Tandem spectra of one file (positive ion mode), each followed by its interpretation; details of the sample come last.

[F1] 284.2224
{"peak_mz": [57.0704,74.0967,85.0286,95.0856,99.0440,101.0234,115.0390,127.0389,133.1011,147.1168,151.1116,165.1275,169.1222,175.1119,183.1378,193.1223,211.1329,284.2221], "h": [246,1000,78,82,77,213,125,718,151,125,68,341,95,68,96,145,525,851], "assignment": ["C4H9+","C4H12N+","C4H5O2+","C7H11+","C5H7O2+","C4H5O3+","C5H7O3+","C6H7O3+","C10H13+","C11H15+","C10H15O+","C11H17O+","C10H17O2+","","C11H19O2+","","C12H19O3+ (C4H11N lost)","C16H30NO3+ (precursor)"]}
ID: Ion formula C16H30NO3+; adduct and structure open. Retention 10.3 min.

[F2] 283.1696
{"peak_mz": [69.0701,91.0542,105.0699,181.1012,185.0963,209.0959,227.1066,283.1694], "h": [124,719,94,73,95,45,1000,695], "assignment": ["C5H9+","C7H7+","C8H9+","C14H13+","C13H13O+ (C6H10O lost)","C15H13O+ (C4H10O lost)","C15H15O2+ (C4H8 lost)","C19H23O2+ (precursor)"]}
ID: Ion formula C19H23O2+; adduct and structure open. Likely class: Stilbenes. Retention 10.4 min.

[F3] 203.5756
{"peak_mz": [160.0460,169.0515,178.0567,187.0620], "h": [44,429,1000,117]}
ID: Not annotated. Retention 10.7 min.

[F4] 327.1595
{"peak_mz": [83.0492,91.0544,217.9009,225.0903,253.0859,271.0965,309.1478], "h": [328,157,44,52,1000,106,249], "assignment": ["C5H7O+","C7H7+","","C15H13O2+","C16H13O3+ (C4H10O lost)","C16H15O4+ (C4H8 lost)","C20H21O3+ (H2O lost)"]}
ID: Ion formula C20H23O4+; adduct and structure open. Retention 10.9 min.

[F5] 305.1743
{"peak_mz": [185.0957,203.1055,231.1021,233.1171,245.1172,251.1275,261.1486,287.1639,287.1960,305.1757], "h": [59,104,82,568,50,52,68,1000,52,269], "assignment": ["C13H13O+","","C14H15O3+ (C4H10O lost)","C14H17O3+ (C4H8O lost)","C15H17O3+ (C3H8O lost)","C14H19O4+ (C4H6 lost)","C16H21O3+ (C2H4O lost)","C18H23O3+ (H2O lost)","","C18H25O4+ (precursor)"]}
ID: Ion formula C18H25O4+; adduct and structure open. Retention 10.7 min.

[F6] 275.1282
{"peak_mz": [119.0852,160.0522,165.0543,175.0752,219.0652,233.0807,275.1277], "h": [21,26,122,19,353,173,1000], "assignment": ["C9H11+","","C9H9O3+","C11H11O2+","C12H11O4+ (C4H8 lost)","C13H13O4+ (C3H6 lost)","C16H19O4+ (precursor)"]}
ID: Ion formula C16H19O4+; adduct and structure open. Retention 10.4 min.

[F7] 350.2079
{"peak_mz": [58.0656,86.0601,91.0542,117.0699,152.1069,171.1126,199.1072,237.1597,332.1964,350.2070], "h": [396,551,49,156,501,1000,281,185,126,74], "assignment": ["C3H8N+","C4H8NO+","C7H7+","C9H9+","C9H14NO+","C8H15N2O2+","C9H15N2O3+","C13H21N2O2+","C18H26N3O3+ (H2O lost)","C18H28N3O4+ (precursor)"]}
ID: C18H28N3O4+; most likely C18H27N3O4 as [M+H]+. No structure assigned. Likely class: Carboxylic acids and derivatives. Retention 10.5 min.

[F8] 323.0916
{"peak_mz": [55.9759,71.9615,149.9784,244.1047,245.1044,255.0654,276.2429,279.0653,307.0600,308.0676,323.0913], "h": [13,13,12,15,15,26,14,15,152,293,1000], "assignment": ["","","","","","C15H11O4+ (C4H4O lost)","","C17H11O4+ (C2H4O lost)","C18H11O5+ (CH4 lost)","C18H12O5+•","C19H15O5+ (precursor)"]}
ID: Ion formula probably C19H15O5+. Retention 10.2 min.

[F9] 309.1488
{"peak_mz": [91.0542,175.0391,225.0911,235.0755,253.0859,271.0961,309.1484], "h": [186,57,59,46,1000,43,448], "assignment": ["C7H7+","C10H7O3+","C15H13O2+ (C5H8O lost)","C16H11O2+ (C4H10O lost)","C16H13O3+ (C4H8 lost)","","C20H21O3+ (precursor)"]}
ID: Ion formula probably C20H21O3+. Co-elutes with F4, which gives this ion as a fragment: possibly formed in the source. Retention 11.0 min.

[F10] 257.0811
{"peak_mz": [119.0493,137.0233,140.0683,147.0440,211.0753,239.0695,242.0566,257.0807], "h": [45,899,57,436,78,106,47,1000], "assignment": ["C8H7O+","C7H5O3+","","C9H7O2+","C14H11O2+ (CH2O2 lost)","C15H11O3+ (H2O lost)","","C15H13O4+ (precursor)"]}
ID: C15H12O4, seen as [M+H]+. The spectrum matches isoliquiritigenin, O=C(C=Cc1ccc(O)cc1)c1ccc(O)cc1O (MSI level 2). Ambiguous: Liquiritigenin (O=C1CC(c2ccc(O)cc2)Oc2cc(O)ccc21) fits too. Compound class: Phenylpropanoids and polyketides > Linear 1,3-diarylpropanoids. Retention 10.3 min.

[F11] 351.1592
{"peak_mz": [90.9766,193.9051,200.9351,215.0700,224.9439,247.0965,295.0972,319.1321,351.1584], "h": [97,43,42,1000,44,411,100,235,458], "assignment": ["","","","C13H11O3+","","C14H15O4+","C18H15O4+ (C4H8 lost)","C21H19O3+ (CH4O lost)","C22H23O4+ (precursor)"]}
ID: Ion formula C22H23O4+; adduct and structure open. Retention 10.9 min.

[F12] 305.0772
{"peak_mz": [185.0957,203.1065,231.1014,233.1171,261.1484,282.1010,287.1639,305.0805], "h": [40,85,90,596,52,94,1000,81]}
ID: Unassigned. Retention 10.7 min.

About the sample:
Acquired on: Q Exactive
Preparation in this study: Natural product library plates analysed by LC-MS/MS, Q Exactive, positive ionisation mode.
Material: natural product library plate
Method: Q Exactive, positive mode
Title: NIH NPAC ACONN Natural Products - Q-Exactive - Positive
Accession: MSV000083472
